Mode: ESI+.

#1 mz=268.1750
239.150 (8, C10H23O6+), 223.118 (3), 195.123 (12, C8H19O5+), 177.112 (4), 151.097 (4), 134.089 (6), 133.086 (35, C6H13O3+), 107.070 (3), 90.063 (8), 89.060 (77, C4H9O2+), 87.044 (3), 74.097 (3), 74.032 (4), 73.029 (100, C3H5O2+)
Annotation: Likely formula C11H22O6 ([M+NH4]+, ion C11H26NO6+). Estimated probability 0.99. It comes off at 5 s.
Chance of each structure for C11H22O6 [M+NH4]+: CCOCCOCCOCCOCCOC=O (in silico), p=0.10; 3-[2-[2-[2-(2-hydroxyethoxy)ethoxy]ethoxy]ethoxy]propanal, O=CCCOCCOCCOCCOCCO, p=0.09; 2-[2-[2-[2-(oxiran-2-ylmethoxy)ethoxy]ethoxy]ethoxy]ethanol, OCCOCCOCCOCCOCC1CO1, p=0.04; none of these, p=0.77

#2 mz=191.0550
173.045 (4, C7H9O5+), 167.977 (27), 163.028 (7), 149.941 (15), 139.982 (16), 131.930 (5), 127.039 (34, C6H7O3+), 125.023 (12, C6H5O3+), 116.966 (10), 109.029 (16, C6H5O2+), 99.044 (21, C5H7O2+), 97.028 (100, C5H5O2+), 87.044 (8, C4H7O2+), 85.029 (17, C4H5O2+), 81.034 (15, C5H5O+), 73.029 (10, C3H5O2+), 71.050 (9, C4H7O+), 69.034 (17, C4H5O+), 57.034 (6, C3H5O+), 55.018 (7, C3H3O+)
Annotation: Composition C7H11O6+; not identified further. Estimated probability 0.99. It comes off at 10 s.

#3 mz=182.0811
182.081 (34, C9H12NO3+ precursor), 165.055 (39, C9H9O3+), 159.013 (3), 147.044 (19, C9H7O2+), 137.079 (4), 136.076 (100, C8H10NO+), 123.044 (39, C7H7O2+), 119.049 (23, C8H7O+), 113.964 (6), 96.044 (46), 95.049 (4, C6H7O+), 91.054 (7, C7H7+), 87.044 (43)
Annotation: Level 3: C9H11NO3 | [M+H]+ | Tyrosine or isomer | NC(Cc1ccc(O)cc1)C(=O)O. Class: Carboxylic acids and derivatives. It comes off at 21 s.

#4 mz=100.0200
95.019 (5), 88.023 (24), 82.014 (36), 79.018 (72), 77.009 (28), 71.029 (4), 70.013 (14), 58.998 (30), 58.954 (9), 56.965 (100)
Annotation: No annotation. It comes off at 15 s.

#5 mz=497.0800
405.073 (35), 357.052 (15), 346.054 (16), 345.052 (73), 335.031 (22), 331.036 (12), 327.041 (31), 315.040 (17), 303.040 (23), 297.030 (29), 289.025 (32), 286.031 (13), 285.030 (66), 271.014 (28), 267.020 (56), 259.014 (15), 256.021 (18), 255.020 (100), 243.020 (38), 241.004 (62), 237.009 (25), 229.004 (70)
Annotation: No annotation. It comes off at 17 s.

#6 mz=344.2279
327.201 (30, C14H31O8+), 177.112 (15, C8H17O4+ from *CCOCCOCCOCCO), 164.079 (3), 163.076 (8, C10H11O2+), 133.086 (60, C6H13O3+ from *CCOCCOCCO), 105.034 (4, C7H5O+), 89.060 (100, C4H9O2+ from *CCOCCO), 87.044 (5, C4H7O2+)
Annotation: C14H30O8, seen as [M+NH4]+; assigned to heptaethylene glycol, OCCOCCOCCOCCOCCOCCOCCO. Likely class: Organooxygen compounds. Estimated probability 0.96. It comes off at 8 s.
Chance of each structure for C14H30O8 [M+NH4]+: heptaethylene glycol, OCCOCCOCCOCCOCCOCCOCCO, p=0.96; none of these, p=0.04

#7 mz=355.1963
327.202 (4, C14H31O8+), 283.175 (6, C12H27O7+), 177.112 (10, C8H17O4+), 133.086 (49, C6H13O3+), 89.060 (100, C4H9O2+), 87.044 (4), 73.029 (93, C3H5O2+)
Annotation: Likely formula C15H30O9 ([M+H]+, ion C15H31O9+). Likely class: Carboxylic acids and derivatives. Estimated probability 0.98. It comes off at 5 s.
Chance of each structure for C15H30O9 [M+H]+: O=COCCOCCOCCOCCOCCOCCOCCO (in silico), p=0.22; none of these, p=0.78

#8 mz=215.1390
215.139 (37, C10H19N2O3+ precursor), 170.081 (4, C8H12NO3+), 156.102 (3), 152.070 (3, C8H10NO2+), 140.107 (4), 116.071 (100, C5H10NO2+), 72.081 (53, C4H10N+), 70.065 (85, C4H8N+), 55.055 (4, C4H7+)
Annotation: [M+H]+ of C10H18N2O3. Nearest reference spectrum Valylproline, CC(C)C(N)C(=O)N1CCCC1C(=O)O; the fit is partial, so an isomer is as likely. (Organic acids and derivatives / Carboxylic acids and derivatives). It comes off at 24 s.

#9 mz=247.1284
247.128 (6, C10H19N2O5+ precursor), 229.118 (5, C10H17N2O4+), 188.128 (5, C9H18NO3+), 183.112 (10, C9H15N2O2+), 172.133 (9, C9H18NO2+), 148.060 (9, C5H10NO4+), 118.086 (9, C5H12NO2+), 101.060 (4, C5H9O2+), 100.076 (4, C5H10NO+), 86.096 (100, C5H12N+), 84.044 (6, C4H6NO+), 72.081 (34, C4H10N+)
Annotation: Likely formula C10H18N2O5 ([M+H]+, ion C10H19N2O5+). Likely class: Carboxylic acids and derivatives. Estimated probability 0.94. It comes off at 23 s.
Chance of each structure for C10H18N2O5 [M+H]+: H-glu-val-oh, CC(C)C(NC(=O)C(N)CCC(=O)O)C(=O)O, p=0.49; gamma-glutamylvaline, CC(C)C(NC(=O)CCC(N)C(=O)O)C(=O)O, p=0.09; none of these, p=0.42

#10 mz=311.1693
283.175 (9, C12H27O7+), 239.148 (8, C10H23O6+), 177.112 (11, C8H17O4+), 133.086 (50, C6H13O3+), 89.060 (100, C4H9O2+), 87.044 (3), 73.029 (80, C3H5O2+)
Annotation: Likely formula C13H26O8 ([M+H]+, ion C13H27O8+). Likely class: Carboxylic acids and derivatives. Estimated probability 0.98. It comes off at 8 s.
Chance of each structure for C13H26O8 [M+H]+: O=COCCOCCOCCOCCOCCOCCO, p=0.58; O=C(O)CCOCCOCCOCCOCCOCCO, p=0.03; none of these, p=0.39

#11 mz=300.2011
283.175 (40, C12H27O7+), 239.150 (5, C10H23O6+ from *OCCOCCOCCOCCOCCO), 195.124 (5, C8H19O5+ from *OCCOCCOCCOCCO), 177.112 (16), 133.086 (57, C6H13O3+ from *CCOCCOCCO), 89.060 (100, C4H9O2+ from *CCOCCO), 87.044 (7, C4H7O2+)
Annotation: C12H26O7, seen as [M+NH4]+; assigned to Hexaethylene glycol, OCCOCCOCCOCCOCCOCCO. Likely class: Organooxygen compounds. Estimated probability 0.95. It comes off at 8 s.
Chance of each structure for C12H26O7 [M+NH4]+: Hexaethylene glycol, OCCOCCOCCOCCOCCOCCO, p=0.95; none of these, p=0.05

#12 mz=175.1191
175.119 (64, C6H15N4O2+ precursor), 159.077 (29), 158.093 (17, C6H12N3O2+), 157.108 (4, C6H13N4O+), 147.050 (6), 133.034 (5), 130.123 (18), 130.097 (21, C5H12N3O+), 119.019 (5), 116.071 (61, C5H10NO2+), 115.087 (9, C5H11N2O+), 114.055 (14), 113.071 (21, C5H9N2O+), 112.087 (7, C5H10N3+), 112.076 (5), 103.024 (5), 84.960 (5), 84.081 (4), 73.029 (5), 72.081 (38, C4H10N+), 70.065 (100, C4H8N+), 60.056 (58)
Annotation: Level 3: C6H14N4O2 | [M+H]+ | Arginine or isomer | N=C(N)NCCCC(N)C(=O)O. Compound class: Organic acids and derivatives / Carboxylic acids and derivatives. It comes off at 16 s.

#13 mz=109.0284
109.028 (31, C6H5O2+ precursor), 105.003 (5), 100.024 (4), 87.004 (10), 82.037 (3), 81.034 (100, C5H5O+), 56.965 (5), 53.039 (12, C4H5+)
Annotation: Composition C6H5O2+; not identified further. Estimated probability 1.00. It comes off at 22 s.
Chance of each structure: 1,4-benzoquinone, O=C1C=CC(=O)C=C1 as [M+H]+, p=0.27; 5-Hydroxymethyl-2-furancarboxaldehyde, O=Cc1ccc(CO)o1 as [M+H-H2O]+, p=0.10; 1,2-Benzoquinone, O=C1C=CC=CC1=O as [M+H]+, p=0.06; none of these, p=0.57

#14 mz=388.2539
371.228 (19, C16H35O9+), 177.112 (15, C8H17O4+ from *CCOCCOCCOCCO), 133.086 (56, C6H13O3+ from *CCOCCOCCO), 89.060 (100, C4H9O2+ from *CCOCCO), 87.044 (6, C4H7O2+)
Annotation: C16H34O9, seen as [M+NH4]+; assigned to Octaethylene glycol, OCCOCCOCCOCCOCCOCCOCCOCCO. Likely class: Organooxygen compounds. Estimated probability 0.91. It comes off at 9 s.
Chance of each structure for C16H34O9 [M+NH4]+: Octaethylene glycol, OCCOCCOCCOCCOCCOCCOCCOCCO, p=0.91; none of these, p=0.09

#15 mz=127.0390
127.039 (14, C6H7O3+ precursor), 110.032 (4), 109.028 (100, C6H5O2+), 102.970 (3), 99.044 (4), 84.960 (16), 81.034 (39, C5H5O+), 69.034 (17, C4H5O+)
Annotation: Composition C6H7O3+; not identified further. Estimated probability 1.00. It comes off at 2 s.

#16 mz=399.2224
327.201 (5, C14H31O8+), 177.112 (10, C8H17O4+), 133.086 (55, C6H13O3+), 117.055 (5, C5H9O3+), 89.060 (95, C4H9O2+), 87.044 (4, C4H7O2+), 73.029 (100, C3H5O2+), 71.086 (4, C5H11+)
Annotation: Likely formula C17H34O10 ([M+H]+, ion C17H35O10+). Estimated probability 0.93. It comes off at 7 s.
Chance of each structure for C17H34O10 [M+H]+: O=COCCOCCOCCOCCOCCOCCOCCOCCO (in silico), p=0.17; O=C(O)CCOCCOCCOCCOCCOCCOCCOCCO, p=0.15; none of these, p=0.68

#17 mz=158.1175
158.118 (100, C8H16NO2+ precursor), 141.055 (13), 140.107 (28, C8H14NO+), 140.070 (34), 139.075 (17), 125.003 (42), 122.060 (13), 113.071 (17), 113.060 (15, C6H9O2+), 112.112 (48, C7H14N+), 112.076 (32, C6H10NO+), 111.080 (15, C7H11O+), 106.992 (17), 98.096 (18, C6H12N+), 98.060 (24, C5H8NO+), 97.065 (31, C6H9O+), 97.028 (13), 97.008 (15), 84.081 (22, C5H10N+), 71.049 (19, C4H7O+), 70.065 (36, C4H8N+), 69.070 (15, C5H9+)
Annotation: Composition C8H16NO2+; not identified further. Estimated probability 0.99. It comes off at 23 s.

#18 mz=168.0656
168.065 (87, C8H10NO3+ precursor), 151.059 (3), 150.055 (100, C8H8NO2+), 146.030 (4), 140.034 (5, C6H6NO3+), 128.019 (11), 127.039 (4, C6H7O3+), 126.055 (3), 122.060 (19, C7H8NO+), 121.076 (5), 119.018 (4), 109.028 (6, C6H5O2+), 108.044 (3), 102.970 (6), 96.044 (8, C5H6NO+), 89.060 (4), 84.960 (24), 73.029 (3), 56.965 (3)
Annotation: Likely formula C8H9NO3 ([M+H]+, ion C8H10NO3+). Estimated probability 0.92. It comes off at 20 s.
Chance of each structure for C8H9NO3 [M+H]+: Pyridoxal, Cc1ncc(CO)c(C=O)c1O, p=0.30; 3-(5-hydroxy-2-pyridinyl)propanoic acid, O=C(O)CCc1ccc(O)cn1, p=0.06; 3-(3-hydroxy-2-pyridinyl)propanoic acid, O=C(O)CCc1ncccc1O, p=0.06; none of these, p=0.58

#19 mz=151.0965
133.926 (4), 132.065 (4), 128.019 (10), 122.019 (12), 119.018 (4), 110.013 (4), 100.024 (5), 99.003 (5), 98.975 (3), 92.900 (4), 89.060 (100, C4H9O2+), 86.060 (6), 74.931 (4), 56.965 (3)
Annotation: Likely formula C6H14O4 ([M+H]+, ion C6H15O4+). Estimated probability 0.96. It comes off at 7 s.
Chance of each structure for C6H14O4 [M+H]+: Triethylene glycol, OCCOCCOCCO, p=0.56; none of these, p=0.44

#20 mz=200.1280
200.128 (100, C10H18NO3+ precursor), 182.117 (27, C10H16NO2+), 182.080 (14), 182.045 (6), 154.123 (18, C9H16NO+), 154.086 (12, C8H12NO2+), 154.050 (5), 142.086 (47, C7H12NO2+), 140.107 (12, C8H14NO+), 140.071 (8, C7H10NO2+), 136.076 (6, C8H10NO+), 129.066 (5), 128.071 (5, C6H10NO2+), 124.076 (5, C7H10NO+), 112.076 (5, C6H10NO+), 100.076 (5, C5H10NO+), 86.097 (5, C5H12N+), 86.060 (16, C4H8NO+), 84.081 (6, C5H10N+), 84.045 (7, C4H6NO+), 82.065 (4, C5H8N+), 70.065 (11, C4H8N+)
Annotation: Composition C10H18NO3+; not identified further. Estimated probability 0.99. It comes off at 22 s.

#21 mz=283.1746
283.175 (4, C12H27O7+ precursor), 239.149 (18, C10H23O6+), 177.112 (9, C8H17O4+ from *CCOCCOCCOCCO), 133.086 (44, C6H13O3+ from *CCOCCOCCO), 89.060 (100, C4H9O2+ from *CCOCCO), 87.044 (8, C4H7O2+), 73.029 (10)
Annotation: [M+H]+, C12H26O7, OCCOCCOCCOCCOCCOCCO, Hexaethylene glycol [level 2]. Class: Organic oxygen compounds > Organooxygen compounds. It comes off at 4 s.

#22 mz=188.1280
188.128 (100, C9H18NO3+ precursor), 170.117 (5, C9H16NO2+), 170.081 (13), 142.123 (9, C8H16NO+), 142.086 (27, C7H12NO2+), 129.110 (3), 128.107 (76, C7H14NO+), 128.071 (46, C6H10NO2+), 126.091 (4, C7H12NO+), 124.076 (3), 116.071 (12, C5H10NO2+), 113.000 (3), 100.076 (3, C5H10NO+), 86.096 (7, C5H12N+), 84.081 (11, C5H10N+), 72.081 (18, C4H10N+), 70.065 (22, C4H8N+)
Annotation: Likely formula C9H17NO3 ([M+H]+, ion C9H18NO3+). Estimated probability 0.77. It comes off at 19 s.

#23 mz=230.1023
230.102 (100, C10H16NO5+ precursor), 212.092 (25, C10H14NO4+), 207.025 (4), 202.107 (13, C9H16NO4+), 201.008 (3), 200.092 (5, C9H14NO4+), 192.911 (4), 184.097 (5, C9H14NO3+), 182.996 (4), 132.066 (9, C5H10NO3+), 126.055 (3, C6H8NO2+), 109.028 (5, C6H5O2+), 104.071 (18, C4H10NO2+), 99.044 (10, C5H7O2+), 98.060 (10, C5H8NO+), 84.960 (15), 81.034 (3, C5H5O+), 80.050 (2, C5H6N+), 69.034 (4, C4H5O+), 57.034 (3, C3H5O+)
Annotation: Composition C10H16NO5+; not identified further. Estimated probability 0.99. It comes off at 12 s.

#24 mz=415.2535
371.229 (3, C16H35O9+), 177.112 (11, C8H17O4+), 133.086 (52, C6H13O3+), 89.060 (100, C4H9O2+), 87.044 (5, C4H7O2+), 73.029 (4)
Annotation: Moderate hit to Nonaethylene glycol, OCCOCCOCCOCCOCCOCCOCCOCCOCCO; C18H38O10 as [M+H]+. The formula is firmer than the structure. Class: Organic oxygen compounds > Organooxygen compounds. It comes off at 3 s.

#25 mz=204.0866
204.086 (23, C8H14NO5+ precursor), 186.112 (10), 186.076 (50, C8H12NO4+), 168.102 (7), 168.065 (8, C8H10NO3+), 159.113 (7), 158.118 (8), 158.081 (11, C7H12NO3+), 144.102 (100), 142.050 (17, C6H8NO3+), 140.071 (14, C7H10NO2+), 130.050 (17, C5H8NO3+), 126.091 (29, C7H12NO+), 126.055 (8, C6H8NO2+), 118.086 (11, C5H12NO2+), 114.055 (19, C5H8NO2+), 104.071 (7, C4H10NO2+), 101.060 (16, C5H9O2+), 86.096 (67, C5H12N+), 84.044 (20, C4H6NO+), 72.081 (8, C4H10N+), 60.045 (44, C2H6NO+)
Annotation: Composition C8H14NO5+; not identified further. Estimated probability 0.99. It comes off at 21 s.

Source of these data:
Source given for the study: environmental samples
Instrument: Q Exactive
Preparation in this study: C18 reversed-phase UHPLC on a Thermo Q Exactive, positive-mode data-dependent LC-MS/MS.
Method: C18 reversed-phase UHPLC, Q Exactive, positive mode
Study: EMP 500 Metabolomics
